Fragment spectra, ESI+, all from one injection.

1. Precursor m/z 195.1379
{"mz": [79.0545, 93.0701, 107.0855, 125.0592, 135.0441, 135.1170, 149.1321, 151.1122, 177.1273, 195.1380], "intensity": [0.15, 0.32, 0.19, 0.11, 0.08, 1.00, 0.08, 0.14, 0.18, 0.16], "ann": ["C6H7+", "C7H9+", "C8H11+ loss of C4H8O2", "C7H9O2+ loss of C5H10", "", "C10H15+ loss of C2H4O2", "C11H17+ loss of CH2O2", "C10H15O+ loss of C2H4O", "C12H17O+ loss of H2O", "C12H19O2+ (precursor)"]}
Interpretation: Composition C12H19O2+; not identified further. It comes off at 162 s.

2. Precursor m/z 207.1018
{"mz": [91.0544, 105.0701, 119.0857, 133.1014, 143.0856, 147.0804, 161.0962, 179.1063, 189.0911, 207.1016], "intensity": [0.29, 0.23, 0.88, 0.44, 0.22, 0.27, 1.00, 0.26, 0.32, 0.58], "ann": ["C7H7+", "C8H9+", "C9H11+ loss of C3H4O3", "C10H13+ loss of C2H2O3", "C11H11+ loss of CH2O2 + H2O", "C10H11O+ loss of C2H4O2", "C11H13O+ loss of CH2O2", "C11H15O2+ loss of CO", "C12H13O2+ loss of H2O", "C12H15O3+ (precursor)"]}
Interpretation: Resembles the [M+H]+ spectrum of 2-Methyl-3-methoxy-4-phenylbutyric acid (COC(Cc1ccccc1)C(C)C(=O)O, m/z 209.1172); the precursor differs by -H2. Formula C12H14O3, [M+H]+. The scaffold is a hypothesis. It comes off at 164 s.

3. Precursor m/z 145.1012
{"mz": [67.0546, 79.0544, 86.0964, 91.0543, 105.0700, 117.0699, 122.0193, 130.0778, 143.0856, 145.1013], "intensity": [0.04, 0.02, 0.02, 0.09, 0.12, 0.25, 0.05, 0.09, 0.04, 1.00], "ann": ["C5H7+ loss of C6H6", "C6H7+ loss of C5H6", "", "C7H7+ loss of C4H6", "C8H9+ loss of C3H4", "C9H9+ loss of C2H4", "", "C10H10+•", "", "C11H13+ (precursor)"]}
Interpretation: Composition C11H13+; not identified further. It comes off at 161 s.

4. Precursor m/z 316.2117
{"mz": [60.0813, 84.0809, 85.0286, 86.0966, 109.1013, 137.0960, 155.1068, 173.1175, 316.2133], "intensity": [0.06, 0.06, 0.15, 0.06, 1.00, 0.06, 0.12, 0.05, 0.48], "ann": ["C3H10N+", "C5H10N+", "C4H5O2+", "C5H12N+", "C8H13+", "C9H13O+", "C9H15O2+", "C9H17O3+", "C16H30NO5+ (precursor)"]}
Interpretation: Composition C16H30NO5+; not identified further. Likely class: Fatty Acyls. It comes off at 160 s.

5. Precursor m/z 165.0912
{"mz": [67.0546, 91.0543, 93.0700, 109.1015, 119.0857, 120.0808, 120.0889, 137.0961, 147.0807, 165.0911], "intensity": [0.03, 0.28, 0.06, 0.05, 1.00, 0.09, 0.04, 0.23, 0.09, 0.23], "ann": ["", "C7H7+ loss of C3H6O2", "C7H9+ loss of C3H4O2", "C8H13+ loss of C2O2", "C9H11+ loss of CH2O2", "", "", "C9H13O+ loss of CO", "C10H11O+ loss of H2O", "C10H13O2+ (precursor)"]}
Interpretation: Composition C10H13O2+; not identified further. It comes off at 165 s.

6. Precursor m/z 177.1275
{"mz": [79.0544, 91.0545, 93.0700, 107.0858, 131.0857, 133.1015, 135.1168, 145.0286, 159.1171, 177.1276], "intensity": [0.05, 0.05, 0.15, 0.13, 0.12, 0.22, 0.16, 0.07, 0.15, 1.00], "ann": ["C6H7+ loss of C6H10O", "C7H7+ loss of C5H10O", "C7H9+ loss of C5H8O", "C8H11+ loss of C4H6O", "C10H11+ loss of C2H6O", "C10H13+ loss of C2H4O", "C10H15+ loss of C2H2O", "", "C12H15+ loss of H2O", "C12H17O+ (precursor)"]}
Interpretation: Composition C12H17O+; not identified further. It comes off at 163 s.

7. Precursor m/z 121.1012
{"mz": [55.0548, 67.0546, 79.0544, 80.0578, 91.0543, 93.0699, 94.0732, 105.0700, 121.1012], "intensity": [0.05, 0.39, 0.81, 0.02, 0.06, 0.97, 0.03, 0.03, 1.00], "ann": ["C4H7+ loss of C5H6", "C5H7+ loss of C4H6", "C6H7+ loss of C3H6", "", "C7H7+ loss of C2H6", "C7H9+ loss of C2H4", "", "", "C9H13+ (precursor)"]}
Interpretation: Composition C9H13+; not identified further. It comes off at 161 s.

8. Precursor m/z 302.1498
{"mz": [70.0656, 114.0552, 116.0707, 130.0653, 132.0810, 144.0815, 159.0919, 170.0602, 257.1302, 285.1240], "intensity": [0.39, 0.23, 0.25, 0.12, 0.26, 0.20, 1.00, 0.30, 0.09, 0.55], "ann": ["", "", "", "", "C9H10N+", "C10H10N+", "C10H11N2+", "C11H8NO+", "", "C16H17N2O3+ loss of NH3"]}
Interpretation: [M+H]+ of C16H19N3O3. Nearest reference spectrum trp-pro, NC(Cc1c[nH]c2ccccc12)C(=O)N1CCCC1C(=O)O; the fit is partial, so an isomer is as likely. Class: Carboxylic acids and derivatives. It comes off at 153 s.

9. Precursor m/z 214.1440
{"mz": [69.0707, 70.0655, 72.0811, 84.9599, 88.0759, 115.0802, 124.1120, 176.9377, 196.1333, 214.1445], "intensity": [0.04, 0.26, 0.07, 0.07, 0.06, 0.05, 0.08, 0.06, 0.98, 1.00], "ann": ["", "C4H8N+", "C4H10N+", "", "C4H10NO+", "", "C8H14N+ loss of C3H6O3", "", "C11H18NO2+ loss of H2O", "C11H20NO3+ (precursor)"]}
Interpretation: Composition C11H20NO3+; not identified further. It comes off at 157 s.

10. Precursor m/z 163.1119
{"mz": [67.0546, 79.0544, 81.0700, 91.0543, 93.0699, 107.0856, 119.0856, 135.1169, 145.1012, 163.1118], "intensity": [0.06, 0.18, 0.07, 0.06, 0.25, 0.21, 0.31, 0.40, 0.15, 1.00], "ann": ["C5H7+ loss of C6H8O", "C6H7+ loss of C5H8O", "C6H9+ loss of C5H6O", "C7H7+ loss of C4H8O", "C7H9+ loss of C4H6O", "C8H11+ loss of C3H4O", "C9H11+ loss of C2H4O", "C10H15+ loss of CO", "C11H13+ loss of H2O", "C11H15O+ (precursor)"]}
Interpretation: Composition C11H15O+; not identified further. It comes off at 161 s.

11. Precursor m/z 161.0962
{"mz": [79.0544, 91.0543, 105.0700, 117.0699, 119.0856, 131.0859, 133.0652, 133.1013, 143.0856, 161.0963], "intensity": [0.05, 0.43, 0.29, 0.20, 0.34, 0.05, 0.05, 0.28, 0.10, 1.00], "ann": ["C6H7+ loss of C5H6O", "C7H7+ loss of C4H6O", "C8H9+ loss of C3H4O", "C9H9+ loss of C2H4O", "C9H11+ loss of C2H2O", "C10H11+ loss of CH2O", "C9H9O+ loss of C2H4", "C10H13+ loss of CO", "C11H11+ loss of H2O", "C11H13O+ (precursor)"]}
Interpretation: Composition C11H13O+; not identified further. It comes off at 165 s.

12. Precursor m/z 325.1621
{"mz": [263.1618, 264.1643, 285.8177, 307.1189, 307.1503, 308.0922, 325.1614], "intensity": [1.00, 0.06, 0.03, 0.04, 0.33, 0.03, 0.35], "ann": ["C14H24NaO3+ loss of CH2O3", "", "", "", "", "", "C15H26NaO6+ (precursor)"]}
Interpretation: Composition C15H26NaO6+; not identified further. This ion alone may not settle the call. It comes off at 178 s.

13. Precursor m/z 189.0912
{"mz": [91.0545, 105.0699, 117.0698, 133.0652, 133.1012, 143.0857, 147.0811, 161.0963, 162.0549, 189.0910], "intensity": [0.17, 0.11, 0.12, 0.10, 0.22, 0.38, 0.12, 1.00, 0.18, 0.86], "ann": ["C7H7+ loss of C5H6O2", "C8H9+ loss of C4H4O2", "C9H9+ loss of C3H4O2", "C9H9O+ loss of C3H4O", "C10H13+ loss of C2O2", "C11H11+ loss of CH2O2", "C10H11O+ loss of C2H2O", "C11H13O+ loss of CO", "", "C12H13O2+ (precursor)"]}
Interpretation: Composition C12H13O2+; not identified further. It comes off at 165 s.

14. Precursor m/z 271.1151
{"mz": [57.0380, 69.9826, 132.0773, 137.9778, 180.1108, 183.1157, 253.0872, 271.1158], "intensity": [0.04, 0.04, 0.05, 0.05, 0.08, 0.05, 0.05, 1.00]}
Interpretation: Not annotated. It comes off at 163 s.

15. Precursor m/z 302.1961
{"mz": [55.0548, 84.0809, 100.0757, 101.0598, 112.0758, 140.0707, 166.1227, 184.1335, 266.1752, 302.1960], "intensity": [0.08, 0.08, 0.14, 0.16, 0.55, 0.46, 0.08, 0.18, 0.34, 1.00], "ann": ["C4H7+", "C5H10N+", "C5H10NO+", "C5H9O2+", "C6H10NO+", "C7H10NO2+", "C10H16NO+", "C10H18NO2+", "C15H24NO3+ loss of 2 H2O", "C15H28NO5+ (precursor)"]}
Interpretation: Likely formula C15H27NO5 ([M+H]+, ion C15H28NO5+). Likely class: Fatty Acyls. It comes off at 158 s.

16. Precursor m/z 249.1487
{"mz": [129.0703, 131.0856, 159.0807, 161.0968, 187.0750, 189.0916, 189.1273, 203.1433, 231.1381, 249.1450], "intensity": [0.52, 0.49, 0.82, 0.45, 0.67, 0.44, 0.80, 0.72, 1.00, 0.80], "ann": ["C10H9+", "C10H11+", "C11H11O+ loss of C4H10O2", "C11H13O+ loss of C4H8O2", "C12H11O2+ loss of C3H10O", "C12H13O2+ loss of C3H8O", "C13H17O+ loss of C2H4O2", "C14H19O+ loss of CH2O2", "C15H19O2+ loss of H2O", ""]}
Interpretation: Likely formula C15H20O3 ([M+H]+, ion C15H21O3+). Likely class: Prenol lipids. It comes off at 179 s.
Possible structures for C15H20O3 [M+H]+ (probability): parthenolide, C=C1C(=O)OC2C1CCC(C)=CCCC1(C)OC21 0.06; Arteannuin B, C=C1C(=O)OC23C1CCC(C)C2CCC1(C)OC13 0.03; C=C1C(=O)OC2CC(C)C(CCC(C)=O)=CCC12 0.03; C=C1C(=O)OC2CC3(C)C(CCC(C)=O)C3CC12 0.03; CC1=CC2CC34OC5OC5C3(O4)C(C)(C)C2CC1 0.03; something else 0.82

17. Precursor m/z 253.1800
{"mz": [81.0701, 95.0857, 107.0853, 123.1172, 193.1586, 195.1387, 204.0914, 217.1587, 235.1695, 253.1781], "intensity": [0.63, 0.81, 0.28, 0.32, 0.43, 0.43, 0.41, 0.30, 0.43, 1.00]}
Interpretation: No annotation. It comes off at 156 s.

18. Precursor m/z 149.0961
{"mz": [67.0546, 79.0545, 81.0701, 91.0543, 93.0700, 105.0700, 107.0856, 121.1012, 131.0856, 149.0963], "intensity": [0.11, 0.37, 0.16, 0.12, 0.72, 0.24, 0.30, 0.37, 0.26, 1.00], "ann": ["C5H7+ loss of C5H6O", "C6H7+ loss of C4H6O", "C6H9+ loss of C4H4O", "C7H7+ loss of C3H6O", "C7H9+ loss of C3H4O", "C8H9+ loss of C2H4O", "C8H11+ loss of C2H2O", "C9H13+ loss of CO", "C10H11+ loss of H2O", "C10H13O+ (precursor)"]}
Interpretation: Composition C10H13O+; not identified further. It comes off at 162 s.

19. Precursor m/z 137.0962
{"mz": [67.0546, 81.0701, 91.0546, 95.0493, 95.0856, 96.0443, 107.0856, 109.0650, 109.1014, 137.0962], "intensity": [0.30, 0.17, 0.09, 0.47, 0.13, 0.12, 0.06, 0.06, 0.28, 1.00], "ann": ["C5H7+ loss of C4H6O", "C6H9+ loss of C3H4O", "C7H7+ loss of C2H6O", "C6H7O+ loss of C3H6", "C7H11+ loss of C2H2O", "", "C8H11+ loss of CH2O", "C7H9O+ loss of C2H4", "C8H13+ loss of CO", "C9H13O+ (precursor)"]}
Interpretation: Composition C9H13O+; not identified further. It comes off at 155 s.

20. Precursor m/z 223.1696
{"mz": [81.0701, 93.0700, 95.0856, 107.0857, 109.1013, 121.1011, 123.1170, 163.1482, 205.1587, 223.1698], "intensity": [0.36, 0.13, 1.00, 0.40, 0.36, 0.15, 0.23, 0.36, 0.15, 0.34], "ann": ["C6H9+", "C7H9+", "C7H11+", "C8H11+", "C8H13+", "C9H13+", "C9H15+", "C12H19+ loss of C2H4O2", "C14H21O+ loss of H2O", "C14H23O2+ (precursor)"]}
Interpretation: Composition C14H23O2+; not identified further. It comes off at 158 s.

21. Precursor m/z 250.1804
{"mz": [55.0548, 59.0495, 83.0491, 93.9051, 101.0600, 150.1280, 166.0500, 210.0410, 222.1130, 250.1804], "intensity": [0.16, 0.02, 0.03, 0.02, 0.21, 0.54, 0.11, 0.02, 0.11, 1.00], "ann": ["C4H7+", "C3H7O+", "C5H7O+", "", "C5H9O2+", "C10H16N+", "", "", "", "C15H24NO2+ (precursor)"]}
Interpretation: Composition C15H24NO2+; not identified further. It comes off at 173 s.

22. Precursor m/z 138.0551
{"mz": [68.0498, 69.0339, 81.0701, 82.0653, 96.0445, 97.0285, 110.0602, 138.0551], "intensity": [0.03, 0.29, 0.02, 0.10, 1.00, 0.06, 0.08, 0.74], "ann": ["", "C4H5O+ loss of C3H3NO", "", "C5H8N+ loss of C2O2", "C5H6NO+ loss of C2H2O", "C5H5O2+ loss of C2H3N", "C6H8NO+ loss of CO", "C7H8NO2+ (precursor)"]}
Interpretation: Composition C7H8NO2+; not identified further. May be an in-source fragment. It comes off at 180 s.

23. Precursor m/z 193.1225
{"mz": [91.0544, 105.0701, 119.0859, 131.0857, 133.1013, 135.0443, 147.1170, 175.1120, 193.1223], "intensity": [0.10, 0.09, 0.02, 0.06, 1.00, 0.08, 0.17, 0.14, 0.24], "ann": ["C7H7+", "C8H9+ loss of C4H8O2", "", "C10H11+ loss of C2H6O2", "C10H13+ loss of C2H4O2", "C8H7O2+ loss of C4H10", "C11H15+ loss of CH2O2", "C12H15O+ loss of H2O", "C12H17O2+ (precursor)"]}
Interpretation: Composition C12H17O2+; not identified further. It comes off at 158 s.
Possible structures for C12H16O2 [M+H]+ (probability): CC(=O)OC1CC2CC1C1CC=CC21 0.17; C=C(C)C1C=CC2(C)OC(=O)CC2C1 0.06; something else 0.77

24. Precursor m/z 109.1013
{"mz": [55.0548, 65.0391, 67.0546, 69.0703, 72.9374, 79.0546, 81.0701, 87.0043, 107.0856, 109.1013], "intensity": [0.09, 0.02, 1.00, 0.04, 0.05, 0.06, 0.36, 0.05, 0.04, 0.96], "ann": ["C4H7+ loss of C4H6", "", "C5H7+ loss of C3H6", "C5H9+ loss of C3H4", "", "C6H7+ loss of C2H6", "C6H9+ loss of C2H4", "", "", "C8H13+ (precursor)"]}
Interpretation: Composition C8H13+; not identified further. It comes off at 173 s.

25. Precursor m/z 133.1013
{"mz": [79.0544, 86.0967, 91.0543, 93.0699, 105.0700, 131.0858, 133.1013], "intensity": [0.02, 0.06, 0.25, 0.02, 0.79, 0.07, 1.00], "ann": ["", "", "C7H7+ loss of C3H6", "", "C8H9+ loss of C2H4", "", "C10H13+ (precursor)"]}
Interpretation: Composition C10H13+; not identified further. It comes off at 157 s.

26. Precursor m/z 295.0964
{"mz": [81.9936, 84.0811, 110.9460, 221.0957, 222.7718, 225.0916, 249.0912, 267.1013, 277.0853, 295.0963], "intensity": [0.02, 0.02, 0.02, 0.11, 0.02, 0.10, 0.27, 0.47, 0.14, 1.00], "ann": ["", "", "", "C16H13O+ loss of C2H2O3", "", "C15H13O2+ loss of C3H2O2", "C17H13O2+ loss of CH2O2", "C17H15O3+ loss of CO", "C18H13O3+ loss of H2O", "C18H15O4+ (precursor)"]}
Interpretation: Composition C18H15O4+; not identified further. It comes off at 175 s.

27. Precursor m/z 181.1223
{"mz": [79.0545, 81.0701, 93.0700, 107.0855, 119.0857, 121.1013, 135.1169, 145.1014, 163.1120, 181.1217], "intensity": [0.08, 0.14, 0.13, 0.07, 0.07, 1.00, 0.11, 0.09, 0.13, 0.12], "ann": ["C6H7+", "C6H9+", "C7H9+ loss of C4H8O2", "C8H11+ loss of C3H6O2", "C9H11+ loss of C2H6O2", "C9H13+ loss of C2H4O2", "C10H15+ loss of CH2O2", "C11H13+ loss of 2 H2O", "C11H15O+ loss of H2O", "C11H17O2+ (precursor)"]}
Interpretation: Composition C11H17O2+; not identified further. It comes off at 161 s.

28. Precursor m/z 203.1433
{"mz": [119.0856, 133.0649, 133.1012, 145.1015, 157.1011, 159.1170, 160.1200, 185.1328, 203.1432], "intensity": [0.53, 0.04, 0.02, 0.03, 0.03, 1.00, 0.04, 0.05, 0.36], "ann": ["C9H11+ loss of C5H8O", "", "", "", "", "C12H15+ loss of C2H4O", "", "C14H17+ loss of H2O", "C14H19O+ (precursor)"]}
Interpretation: Composition C14H19O+; not identified further. It comes off at 178 s.

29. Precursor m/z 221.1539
{"mz": [93.0701, 105.0699, 107.0859, 119.0855, 121.1013, 147.1174, 159.1164, 161.1326, 203.1429, 221.1541], "intensity": [0.12, 0.25, 0.11, 0.33, 0.23, 0.13, 0.10, 1.00, 0.14, 0.51], "ann": ["C7H9+", "C8H9+", "C8H11+", "C9H11+", "C9H13+", "C11H15+ loss of C3H6O2", "C12H15+ loss of C2H6O2", "C12H17+ loss of C2H4O2", "C14H19O+ loss of H2O", "C14H21O2+ (precursor)"]}
Interpretation: Likely formula C14H20O2 ([M+H]+, ion C14H21O2+). It comes off at 179 s.

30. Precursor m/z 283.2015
{"mz": [82.0654, 84.0810, 128.0704, 219.1859, 237.1960, 239.1258, 241.2451, 271.0670, 283.2021], "intensity": [0.58, 1.00, 0.11, 0.14, 0.26, 0.46, 0.12, 0.13, 0.61], "ann": ["C5H8N+", "C5H10N+", "C6H10NO2+", "C14H23N2+ loss of CH2O2 + H2O", "C14H25N2O+ loss of CH2O2", "", "", "", "C15H27N2O3+ (precursor)"]}
Interpretation: Composition C15H27N2O3+; not identified further. Likely class: Carboxylic acids and derivatives. It comes off at 159 s.

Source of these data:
Sample origin: Mus musculus
Acquired on: Q Exactive
Study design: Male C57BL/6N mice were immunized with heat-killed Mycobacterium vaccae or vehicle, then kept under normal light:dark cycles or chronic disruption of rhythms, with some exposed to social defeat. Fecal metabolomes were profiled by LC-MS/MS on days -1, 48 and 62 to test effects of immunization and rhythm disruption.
This injection: treatment: vehicle (borate-buffered saline); material: feces; strain: C57BL/6N; time: day 62; latitude and longitude as deposited: 40.10 N, 107.25 W; social defeat: SHC; method: C18 reverse phase, positive mode, Q Exactive; setting: normal light:dark cycle
Title: ONR Primary - Stool
